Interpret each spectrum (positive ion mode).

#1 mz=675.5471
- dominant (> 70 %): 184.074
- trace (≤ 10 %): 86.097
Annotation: SM 32:1;O2, C37H75N2O6P, [M+H]+; sphingomyelin by its class-specific fragments. Retention time: 7.5 min. Collision energy 25.
Peak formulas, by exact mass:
- 184.074 C5H15NO4P+

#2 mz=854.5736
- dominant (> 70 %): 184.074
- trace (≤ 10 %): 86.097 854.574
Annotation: Lipid: PC 42:10 (C50H80NO8P, [M+H]+). Only the total of carbons and double bonds is known. Retention time: 7.6 min. Collision energy 25.
Peak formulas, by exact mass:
- 86.097 C5H12N+
- 184.074 C5H15NO4P+
- 854.574 C50H81NO8P+ precursor

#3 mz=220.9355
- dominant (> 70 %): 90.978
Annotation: No annotation. Retention time: 7.7 min. Collision energy 25.

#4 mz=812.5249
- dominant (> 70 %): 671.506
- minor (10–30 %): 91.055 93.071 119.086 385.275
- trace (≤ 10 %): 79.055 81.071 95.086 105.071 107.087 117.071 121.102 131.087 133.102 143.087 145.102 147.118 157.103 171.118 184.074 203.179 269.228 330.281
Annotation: Level 3: PE 42:10 | C47H74NO8P | [M+H]+. Only the total of carbons and double bonds is known. Retention time: 7.9 min. Collision energy 25.
Peak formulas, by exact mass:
- 79.055 C6H7+
- 81.071 C6H9+
- 91.055 C7H7+
- 93.071 C7H9+
- 95.086 C7H11+
- 105.071 C8H9+
- 107.087 C8H11+
- 117.071 C9H9+
- 119.086 C9H11+
- 121.102 C9H13+
- 131.087 C10H11+
- 133.102 C10H13+
- 145.102 C11H13+
- 147.118 C11H15+
- 157.103 C12H13+
- 385.275 C18H42O6P+

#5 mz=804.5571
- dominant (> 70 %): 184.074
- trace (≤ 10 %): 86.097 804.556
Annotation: Lipid: PC 38:7 (C46H78NO8P, [M+H]+). Retention time: 8.0 min. Collision energy 25.
Peak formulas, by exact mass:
- 86.097 C5H12N+
- 184.074 C5H15NO4P+
- 804.556 C46H79NO8P+ precursor

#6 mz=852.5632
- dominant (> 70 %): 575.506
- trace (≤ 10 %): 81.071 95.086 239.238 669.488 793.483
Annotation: phosphatidylinositol; PI 34:2; C43H79O13P; [M+NH4]+. Retention time: 8.1 min. Collision energy 25.
Peak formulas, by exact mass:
- 81.071 C6H9+
- 95.086 C7H11+

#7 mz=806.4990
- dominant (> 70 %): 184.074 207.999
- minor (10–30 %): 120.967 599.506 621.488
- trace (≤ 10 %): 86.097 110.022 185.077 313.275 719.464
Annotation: Composition C42H74NNaO10P+; not identified further. Another ion of the same compound would help confirm this. Retention time: 8.1 min. Collision energy 25.
Peak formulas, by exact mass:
- 86.097 C5H12N+
- 207.999 C3H8NNaO6P+
- 599.506 C37H68NaO4+

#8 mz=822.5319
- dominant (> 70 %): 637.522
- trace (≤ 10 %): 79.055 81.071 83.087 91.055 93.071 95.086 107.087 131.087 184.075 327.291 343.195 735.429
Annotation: Lipid: PS 39:6 (C45H76NO10P, [M+H]+). Only the total of carbons and double bonds is known. Retention time: 8.3 min. Collision energy 25.
Peak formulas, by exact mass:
- 79.055 C6H7+
- 81.071 C6H9+
- 95.086 C7H11+
- 131.087 C10H11+
- 735.429 C40H64O10P+ (C5H13N lost)

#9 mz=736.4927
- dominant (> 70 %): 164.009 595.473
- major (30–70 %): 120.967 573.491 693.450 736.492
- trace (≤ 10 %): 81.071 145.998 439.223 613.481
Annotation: Likely formula C39H72NO8P ([M+Na]+, ion C39H72NNaO8P+). Class: Glycerophospholipids. Retention time: 8.5 min. Collision energy 25.
Peak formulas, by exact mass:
- 164.009 C2H8NNaO4P+
- 595.473 C37H64NaO4+ (C2H8NO4P lost)
- 693.450 C37H67NaO8P+ (C2H5N lost)
- 736.492 C39H72NNaO8P+ precursor

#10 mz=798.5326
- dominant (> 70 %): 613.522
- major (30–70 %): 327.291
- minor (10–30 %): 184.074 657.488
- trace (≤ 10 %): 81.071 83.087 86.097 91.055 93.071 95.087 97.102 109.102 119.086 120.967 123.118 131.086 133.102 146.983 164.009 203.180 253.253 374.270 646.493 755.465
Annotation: Lipid PS 37:4 (C43H76NO10P, [M+H]+); chains and positions are not fixed. Retention time: 8.6 min. Collision energy 25.
Peak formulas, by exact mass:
- 81.071 C6H9+
- 83.087 C6H11+
- 91.055 C7H7+
- 95.087 C7H11+
- 119.086 C9H11+
- 184.074 C5H15NO4P+
- 613.522 C40H69O4+ (C3H8NO6P lost)

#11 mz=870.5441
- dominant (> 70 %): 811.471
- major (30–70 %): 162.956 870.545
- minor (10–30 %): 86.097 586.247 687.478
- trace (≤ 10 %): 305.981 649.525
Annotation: Lipid PC 40:7 (C48H82NO8P, [M+K]+); chains and positions are not fixed. Another ion of the same compound would help confirm this. Retention time: 8.8 min. Collision energy 25.
Peak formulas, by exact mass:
- 86.097 C5H12N+
- 162.956 C2H5KO4P+
- 305.981 C7H10KNO8P+
- 649.525 C43H69O4+
- 687.478 C36H73KO7P+ (C12H9NO lost)
- 811.471 C45H73KO8P+ (C3H9N lost)
- 870.545 C48H82KNO8P+ precursor

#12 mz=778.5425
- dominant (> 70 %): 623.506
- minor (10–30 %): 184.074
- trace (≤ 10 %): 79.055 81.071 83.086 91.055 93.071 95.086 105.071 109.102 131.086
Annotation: Composition C44H77NO8P+; not identified further. Retention time: 9.0 min. Collision energy 25.
Peak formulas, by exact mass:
- 79.055 C6H7+
- 81.071 C6H9+
- 95.086 C7H11+
- 184.074 C5H15NO4P+
- 623.506 C34H72O7P+ (C10H5NO lost)

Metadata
Organism or sample type: Mus musculus
Instrument: Thermo Q Exactive Plus Orbitrap
Method: positive mode, reversed phase C18
Genotype: LBP overexpression knock-in (LBP KI/KI)
Treatment: normal diet
Material: liver
Time: 16 weeks
Sample: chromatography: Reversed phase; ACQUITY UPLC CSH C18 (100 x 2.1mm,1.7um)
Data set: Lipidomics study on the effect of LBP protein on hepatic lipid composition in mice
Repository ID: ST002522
